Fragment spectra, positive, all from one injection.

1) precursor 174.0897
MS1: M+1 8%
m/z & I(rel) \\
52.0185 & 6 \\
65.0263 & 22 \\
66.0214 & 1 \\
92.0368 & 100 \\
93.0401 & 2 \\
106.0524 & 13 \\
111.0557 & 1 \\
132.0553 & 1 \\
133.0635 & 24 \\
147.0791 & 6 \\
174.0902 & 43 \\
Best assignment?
Unknown. RT 17.1 min. Collision energy 40.

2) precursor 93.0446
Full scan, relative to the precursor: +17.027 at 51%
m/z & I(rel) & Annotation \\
52.0186 & 100 & C3H2N+ (loss of C2H3N) \\
53.0223 & 4 &  \\
53.0263 & 23 &  \\
54.0341 & 17 & C3H4N+ (loss of C2HN) \\
65.0264 & 3 &  \\
66.0341 & 21 & C4H4N+ (loss of HCN) \\
67.0293 & 1 &  \\
67.0418 & 8 &  \\
69.0211 & 11 &  \\
70.0288 & 17 &  \\
79.0290 & 3 &  \\
84.0318 & 1 &  \\
93.0446 & 37 & C5H5N2+ (precursor) \\
Annotation?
The ion is C5H5N2+. (p = 0.98). RT 17.2 min. Collision energy 40.

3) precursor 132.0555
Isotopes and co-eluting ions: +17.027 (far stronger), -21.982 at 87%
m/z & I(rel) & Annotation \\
52.0185 & 37 & C3H2N+ (loss of C4H4N2) \\
54.0345 & 2 &  \\
64.0182 & 7 & C4H2N+ (loss of C3H4N2) \\
65.0261 & 30 & C4H3N+• \\
66.0212 & 3 &  \\
66.0339 & 4 &  \\
78.0339 & 2 &  \\
79.0416 & 6 &  \\
80.0493 & 10 &  \\
91.0290 & 52 & C5H3N2+ (loss of C2H3N) \\
92.0368 & 100 & C5H4N2+• \\
93.0444 & 17 & C5H5N2+ (loss of C2HN) \\
105.0450 & 28 & C6H5N2+ (loss of HCN) \\
106.0398 & 2 &  \\
106.0527 & 13 & C6H6N2+• \\
107.0479 & 21 & C5H5N3+• \\
118.0397 & 10 & C6H4N3+ (loss of CH2) \\
132.0554 & 88 & C7H6N3+ (precursor) \\
Identity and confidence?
The ion is C7H6N3+. (p = 1.00). RT 17.2 min. Collision energy 40.

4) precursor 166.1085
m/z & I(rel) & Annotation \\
67.0291 & 2 &  \\
84.0556 & 4 &  \\
125.0819 & 100 & C5H9N4+ (loss of C2H3N) \\
Identity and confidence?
The ion is C7H12N5+. (p = 0.99). RT 17.2 min. Collision energy 40.

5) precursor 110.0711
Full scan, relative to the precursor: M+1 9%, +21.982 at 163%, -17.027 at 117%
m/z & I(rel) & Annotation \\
56.0134 & 4 &  \\
66.0341 & 4 & C4H4N+ (loss of CH4N2) \\
67.0291 & 11 & C3H3N2+ (loss of C2H5N) \\
67.0418 & 5 &  \\
67.0543 & 5 &  \\
68.0267 & 3 &  \\
68.0326 & 16 &  \\
68.0367 & 4 &  \\
68.0451 & 10 &  \\
69.0449 & 23 & C3H5N2+ (loss of C2H3N) \\
81.0448 & 3 & C4H5N2+ (loss of CH3N) \\
83.0605 & 27 & C4H7N2+ (loss of HCN) \\
93.0446 & 35 & C5H5N2+ (loss of NH3) \\
110.0711 & 100 & C5H8N3+ (precursor) \\
Best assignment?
The ion is C5H8N3+. (p = 1.00). RT 17.2 min. Collision energy 40.

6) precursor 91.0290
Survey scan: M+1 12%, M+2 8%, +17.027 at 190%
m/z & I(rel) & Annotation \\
52.0186 & 100 & C3H2N+ (loss of C2HN) \\
64.0183 & 10 & C4H2N+ (loss of HCN) \\
65.0262 & 7 &  \\
66.0214 & 2 &  \\
91.0291 & 67 & C5H3N2+ (precursor) \\
What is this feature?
The ion is C5H3N2+. May be an in-source fragment. (p = 0.96). RT 17.2 min. Collision energy 40.

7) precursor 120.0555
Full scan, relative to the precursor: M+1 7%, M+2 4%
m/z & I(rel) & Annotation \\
52.0185 & 9 & C3H2N+ (loss of C3H4N2) \\
66.0339 & 2 &  \\
68.0496 & 5 &  \\
79.0290 & 100 & C4H3N2+ (loss of C2H3N) \\
80.0324 & 2 &  \\
93.0446 & 28 & C5H5N2+ (loss of HCN) \\
120.0557 & 51 & C6H6N3+ (precursor) \\
Identity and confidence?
The ion is C6H6N3+. (p = 1.00). RT 17.2 min. Collision energy 40.

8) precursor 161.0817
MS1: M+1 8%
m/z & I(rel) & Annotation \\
52.0186 & 14 & C3H2N+ \\
54.0341 & 15 & C3H4N+ \\
66.0341 & 11 & C4H4N+ (loss of C4H5N3) \\
67.0291 & 20 & C3H3N2+ (loss of C5H6N2) \\
68.0497 & 51 & C4H6N+ (loss of C4H3N3) \\
69.0448 & 10 & C3H5N2+ (loss of C5H4N2) \\
69.0532 & 2 &  \\
78.0337 & 8 & C5H4N+ (loss of C3H5N3) \\
79.0290 & 44 & C4H3N2+ (loss of C4H6N2) \\
79.0416 & 7 &  \\
80.0322 & 2 &  \\
80.0368 & 6 &  \\
80.0496 & 2 &  \\
81.0448 & 3 &  \\
91.0296 & 2 &  \\
92.0493 & 9 & C6H6N+ (loss of C2H3N3) \\
93.0446 & 81 & C5H5N2+ (loss of C3H4N2) \\
94.0399 & 3 &  \\
94.0462 & 2 &  \\
94.0527 & 7 &  \\
95.0602 & 16 & C5H7N2+ (loss of C3H2N2) \\
96.0444 & 24 &  \\
105.0445 & 3 &  \\
107.0606 & 6 & C6H7N2+ (loss of C2H2N2) \\
108.0556 & 3 &  \\
110.0595 & 1 &  \\
111.0552 & 7 &  \\
119.0601 & 13 & C7H7N2+ (loss of CH2N2) \\
120.0557 & 100 & C6H6N3+ (loss of C2H3N) \\
121.0640 & 19 & C6H7N3+• \\
134.0710 & 16 & C7H8N3+ (loss of HCN) \\
136.0508 & 3 &  \\
161.0820 & 58 & C8H9N4+ (precursor) \\
What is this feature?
The ion is C8H9N4+. (p = 1.00). RT 17.2 min. Collision energy 40.

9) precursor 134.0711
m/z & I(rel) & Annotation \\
52.0186 & 2 &  \\
66.0341 & 1 &  \\
68.0371 & 4 &  \\
69.0211 & 2 &  \\
83.0240 & 4 &  \\
84.0319 & 13 &  \\
93.0448 & 100 & C5H5N2+ (loss of C2H3N) \\
94.0525 & 50 & C5H6N2+• \\
95.0603 & 1 &  \\
134.0709 & 31 & C7H8N3+ (precursor) \\
Best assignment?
The ion is C7H8N3+. (p = 1.00). RT 17.2 min. Collision energy 40.

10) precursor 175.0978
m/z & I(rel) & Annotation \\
53.0265 & 4 &  \\
66.0341 & 7 & C4H4N+ \\
67.0173 & 3 &  \\
67.0418 & 17 &  \\
82.0528 & 20 &  \\
83.0605 & 16 & C4H7N2+ (loss of C5H4N2) \\
93.0449 & 23 & C5H5N2+ (loss of C4H6N2) \\
94.0527 & 44 & C5H6N2+• \\
95.0605 & 21 & C5H7N2+ (loss of C4H4N2) \\
98.9431 & 4 &  \\
108.0681 & 18 & C6H8N2+• \\
120.0558 & 7 & C6H6N3+ (loss of C3H5N) \\
133.0627 & 4 &  \\
134.0709 & 100 & C7H8N3+ (loss of C2H3N) \\
135.0790 & 69 & C7H9N3+• \\
175.0980 & 8 & C9H11N4+ (precursor) \\
Annotation?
Ion formula probably C9H11N4+. (p = 0.83). RT 17.3 min. Collision energy 40.

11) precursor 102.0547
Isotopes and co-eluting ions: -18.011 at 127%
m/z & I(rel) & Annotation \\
55.0546 & 19 &  \\
60.0810 & 8 &  \\
61.0287 & 100 & C2H5O2+ (loss of C2H3N) \\
71.0365 & 34 &  \\
87.0679 & 13 &  \\
Which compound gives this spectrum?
The ion is C4H8NO2+. (p = 0.99). RT 17.4 min. Collision energy 40.

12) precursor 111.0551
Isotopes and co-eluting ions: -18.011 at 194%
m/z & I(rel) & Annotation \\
53.0262 & 1 &  \\
56.0497 & 10 & C3H6N+ (loss of C2HNO) \\
57.0576 & 24 &  \\
66.0339 & 3 &  \\
67.0418 & 5 &  \\
68.0496 & 3 &  \\
69.0448 & 60 & C3H5N2+ (loss of C2H2O) \\
69.0701 & 2 &  \\
70.0288 & 6 & C3H4NO+ (loss of C2H3N) \\
82.0524 & 2 &  \\
83.0239 & 1 &  \\
83.0605 & 100 & C4H7N2+ (loss of CO) \\
84.0684 & 28 &  \\
85.0520 & 2 &  \\
86.0233 & 1 &  \\
92.9452 & 1 &  \\
93.0390 & 1 &  \\
93.0446 & 5 & C5H5N2+ (loss of H2O) \\
94.0527 & 6 &  \\
95.0602 & 17 &  \\
97.0396 & 13 & C4H5N2O+ (loss of CH2) \\
111.0552 & 96 & C5H7N2O+ (precursor) \\
Which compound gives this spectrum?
The ion is C5H7N2O+. (p = 1.00). RT 17.4 min. Collision energy 40.
Structure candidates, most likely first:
- 0.08 1-methylpyrimidin-1-ium-5-ol, C[n+]1cncc(O)c1 as [M]+
- 0.05 4-methyl-1H-pyrazin-4-ium-2-one, C[n+]1ccnc([O-])c1 as [M]+
- 0.87 none of these

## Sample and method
Source: Canis lupus familiaris
MS platform: Thermo Q Exactive Orbitrap
Sample: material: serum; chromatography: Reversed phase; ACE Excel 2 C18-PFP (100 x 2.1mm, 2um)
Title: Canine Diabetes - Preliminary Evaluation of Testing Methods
